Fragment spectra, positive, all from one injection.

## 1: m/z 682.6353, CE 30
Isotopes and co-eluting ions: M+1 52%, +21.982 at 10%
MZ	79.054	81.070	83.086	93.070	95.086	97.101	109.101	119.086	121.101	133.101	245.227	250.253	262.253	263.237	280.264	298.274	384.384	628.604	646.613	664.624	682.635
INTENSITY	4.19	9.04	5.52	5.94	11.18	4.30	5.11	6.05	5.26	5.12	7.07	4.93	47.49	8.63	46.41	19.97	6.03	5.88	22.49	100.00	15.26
label	C6H7+	C6H9+	C6H11+	C7H9+	C7H11+	C7H13+	C8H13+	C9H11+	-	C10H13+	C18H29+	C17H32N+	C18H32N+	C18H31O+	C18H34NO+	C18H36NO2+	C24H50NO2+	C42H78NO2+ (loss of 3 H2O)	C42H80NO3+ (loss of 2 H2O)	C42H82NO4+ (loss of H2O)	C42H84NO5+ precursor
Result: C42H84NO5+; most likely C42H83NO5 as [M+H]+. No structure assigned. Class: Sphingolipids. Estimated probability 0.99. It comes off at 7.3 min.

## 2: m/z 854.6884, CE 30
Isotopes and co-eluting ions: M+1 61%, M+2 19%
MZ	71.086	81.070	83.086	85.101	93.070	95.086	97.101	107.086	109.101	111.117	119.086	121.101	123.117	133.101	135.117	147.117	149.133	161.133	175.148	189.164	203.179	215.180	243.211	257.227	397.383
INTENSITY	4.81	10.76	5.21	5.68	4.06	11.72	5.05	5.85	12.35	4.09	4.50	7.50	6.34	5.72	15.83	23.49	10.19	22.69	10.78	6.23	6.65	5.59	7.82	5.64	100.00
label	-	-	-	-	-	-	-	C8H11+	C8H13+	C8H15+	-	-	-	-	-	C11H15+	C11H17+	C12H17+	C13H19+	C14H21+	C15H23+	C16H23+	C18H27+	C19H29+	C29H49+
Result: C53H88O7, [M+NH4]+: *OCC1OC(OC2CCC3(C)C(=CCC4C3CCC3(C)C(C(C)CCC(CC)C(C)C)CCC43)C2)C(O)C(O)C1O with * = one 18:3 acyl chain or an isomer (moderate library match). It comes off at 7.4 min.

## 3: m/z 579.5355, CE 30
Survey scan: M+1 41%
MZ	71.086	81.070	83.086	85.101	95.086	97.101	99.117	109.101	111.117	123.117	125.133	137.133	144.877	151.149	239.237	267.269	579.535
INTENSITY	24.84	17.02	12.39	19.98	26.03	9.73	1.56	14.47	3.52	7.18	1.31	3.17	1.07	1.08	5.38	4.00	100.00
label	C5H11+	C6H9+	C6H11+	C6H13+	C7H11+	C7H13+	C7H15+	C8H13+	C8H15+	-	C9H17+	C10H17+	-	C11H19+	C16H31O+	C18H35O+	C37H71O4+ precursor
Result: Ion formula C37H71O4+; adduct and structure open. Class: Glycerolipids. Estimated probability 1.00. It comes off at 7.4 min.

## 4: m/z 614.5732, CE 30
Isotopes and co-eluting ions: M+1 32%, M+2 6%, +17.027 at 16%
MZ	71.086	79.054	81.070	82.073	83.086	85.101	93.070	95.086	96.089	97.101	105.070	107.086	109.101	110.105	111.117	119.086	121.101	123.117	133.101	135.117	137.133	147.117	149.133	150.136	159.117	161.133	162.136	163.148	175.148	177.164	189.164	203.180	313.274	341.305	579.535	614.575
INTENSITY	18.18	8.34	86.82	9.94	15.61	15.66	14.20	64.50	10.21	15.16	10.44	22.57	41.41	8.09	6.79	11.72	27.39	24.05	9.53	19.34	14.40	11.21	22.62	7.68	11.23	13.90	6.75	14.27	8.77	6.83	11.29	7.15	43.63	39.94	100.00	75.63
label	C5H11+	C6H7+	C6H9+	-	C6H11+	C6H13+	C7H9+	C7H11+	-	C7H13+	C8H9+	C8H11+	C8H13+	-	C8H15+	C9H11+	-	-	C10H13+	-	C10H17+	C11H15+	C11H17+	-	C12H15+	C12H17+	-	C12H19+	C13H19+	C13H21+	C14H21+	C15H23+	C19H37O3+	C21H41O3+	C37H71O4+ (loss of H2O + NH3)	C37H76NO5+ precursor
Result: Fragments are those of a diacylglycerol. Mass fits DG 16:0_18:0, C37H72O5, as [M+NH4]+. It comes off at 7.5 min.

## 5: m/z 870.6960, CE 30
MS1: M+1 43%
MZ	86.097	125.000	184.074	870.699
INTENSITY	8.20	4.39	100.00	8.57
label	C5H12N+	C2H6O4P+	C5H15NO4P+	C50H97NO8P+ precursor
Result: C50H97NO8P+; most likely C50H96NO8P as [M+H]+. No structure assigned. Class: Glycerophospholipids. Estimated probability 0.99. It comes off at 7.5 min.

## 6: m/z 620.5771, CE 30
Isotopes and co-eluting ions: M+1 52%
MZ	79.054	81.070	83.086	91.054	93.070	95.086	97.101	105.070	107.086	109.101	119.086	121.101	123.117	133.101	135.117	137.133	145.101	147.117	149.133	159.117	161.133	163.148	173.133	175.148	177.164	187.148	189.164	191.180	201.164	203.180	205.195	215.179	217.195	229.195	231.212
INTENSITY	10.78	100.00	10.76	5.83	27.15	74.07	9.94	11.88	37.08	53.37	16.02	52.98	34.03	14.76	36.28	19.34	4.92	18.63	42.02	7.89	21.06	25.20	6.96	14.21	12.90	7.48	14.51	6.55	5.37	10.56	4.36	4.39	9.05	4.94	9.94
label	C6H7+	C6H9+	C6H11+	C7H7+	C7H9+	C7H11+	C7H13+	C8H9+	C8H11+	C8H13+	C9H11+	-	-	C10H13+	-	C10H17+	C11H13+	C11H15+	C11H17+	C12H15+	C12H17+	C12H19+	C13H17+	C13H19+	C13H21+	C14H19+	C14H21+	C14H23+	C15H21+	C15H23+	C15H25+	C16H23+	C16H25+	C17H25+	C17H27+
Result: Tentative composition C43H74NO+. Class: Prenol lipids. Estimated probability 0.76. It comes off at 7.5 min.

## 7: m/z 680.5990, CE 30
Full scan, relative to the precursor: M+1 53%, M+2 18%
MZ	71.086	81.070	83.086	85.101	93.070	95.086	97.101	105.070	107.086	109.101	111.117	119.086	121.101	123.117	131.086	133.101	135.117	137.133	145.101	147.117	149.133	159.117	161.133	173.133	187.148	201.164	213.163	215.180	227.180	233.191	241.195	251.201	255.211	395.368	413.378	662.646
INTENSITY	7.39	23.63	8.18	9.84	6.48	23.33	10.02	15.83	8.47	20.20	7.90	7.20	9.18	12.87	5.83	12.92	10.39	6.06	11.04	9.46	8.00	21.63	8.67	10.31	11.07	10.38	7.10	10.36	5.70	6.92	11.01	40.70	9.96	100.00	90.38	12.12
label	C5H11+	C6H9+	C6H11+	C6H13+	C7H9+	C7H11+	C7H13+	C8H9+	C8H11+	C8H13+	C8H15+	C9H11+	-	-	C10H11+	C10H13+	-	C10H17+	C11H13+	C11H15+	C11H17+	C12H15+	C12H17+	C13H17+	C14H19+	C15H21+	C16H21+	C16H23+	C17H23+	C16H25O+	C18H25+	C16H27O2+	C19H27+	C29H47+	C29H49O+	-
Result: Tentative composition C45H78NO3+. Estimated probability 0.59. It comes off at 7.5 min.

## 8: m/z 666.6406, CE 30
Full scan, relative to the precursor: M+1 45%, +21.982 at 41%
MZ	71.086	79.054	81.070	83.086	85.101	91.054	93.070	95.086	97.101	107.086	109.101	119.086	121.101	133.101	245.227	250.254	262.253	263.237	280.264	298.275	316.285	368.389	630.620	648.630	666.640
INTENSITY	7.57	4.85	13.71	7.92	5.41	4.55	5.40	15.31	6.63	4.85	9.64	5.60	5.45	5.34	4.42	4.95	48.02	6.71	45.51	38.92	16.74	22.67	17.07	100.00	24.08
label	C5H11+	C6H7+	C6H9+	C6H11+	C6H13+	C7H7+	C7H9+	C7H11+	C7H13+	C8H11+	C8H13+	C9H11+	-	C10H13+	C18H29+	C17H32N+	C18H32N+	C18H31O+	C18H34NO+	C18H36NO2+	C18H38NO3+	C24H50NO+	C42H80NO2+ (loss of 2 H2O)	C42H82NO3+ (loss of H2O)	C42H84NO4+ precursor
Result: Ion formula C42H84NO4+; adduct and structure open. Class: Sphingolipids. Estimated probability 1.00. It comes off at 7.6 min.

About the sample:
Organism: Arabidopsis thaliana
Acquired on: Thermo Q Exactive HF hybrid Orbitrap
Sample: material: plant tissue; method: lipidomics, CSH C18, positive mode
Study: Arabidopsis Nit1 knockout metabolomics
Accession: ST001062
